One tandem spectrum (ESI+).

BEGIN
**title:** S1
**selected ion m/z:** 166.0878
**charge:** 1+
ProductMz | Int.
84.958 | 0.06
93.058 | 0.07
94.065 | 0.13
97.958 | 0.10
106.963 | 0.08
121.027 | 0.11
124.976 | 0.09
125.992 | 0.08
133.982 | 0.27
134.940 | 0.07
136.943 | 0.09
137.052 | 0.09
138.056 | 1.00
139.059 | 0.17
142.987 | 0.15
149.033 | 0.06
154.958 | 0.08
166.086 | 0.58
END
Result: Likely formula C9H11NO2 ([M+H]+, ion C9H12NO2+). (p = 0.97). Observed at 251 s.
Fragment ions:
94.065 C6H8N+ (C3H4O2 lost)
121.027 C7H5O2+ (C2H7N lost)
138.056 C7H8NO2+ (C2H4 lost)
166.086 C9H12NO2+ (precursor)
Chance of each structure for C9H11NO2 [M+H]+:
benzocaine, CCOC(=O)c1ccc(N)cc1: 0.26
Ethyl 3-aminobenzoate, CCOC(=O)c1cccc(N)c1: 0.12
something else: 0.62

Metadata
Instrument: maXis
Preparation in this study: Tooth scrapings extracted with 2:1:1 methanol-acetonitrile-water, sonicated, dried, redissolved in 80% methanol; UPLC Kinetex C18, maXis Q-TOF, positive ESI, m/z 50-2000, data-dependent MS/MS.
Study design: Subgingival and supragingival biofilms from adults with chronic periodontitis were sampled before and after a sodium hypochlorite or water rinse. Metabolite profiles were measured by LC-MS/MS and related to pocket depth and treatment over three visits.
Sample metadata: clinical group: chronic periodontitis; method: C18 reversed-phase UPLC, maXis Q-TOF, positive ESI; time: month 3 (visit 3)
Title: Periodontitis
Repository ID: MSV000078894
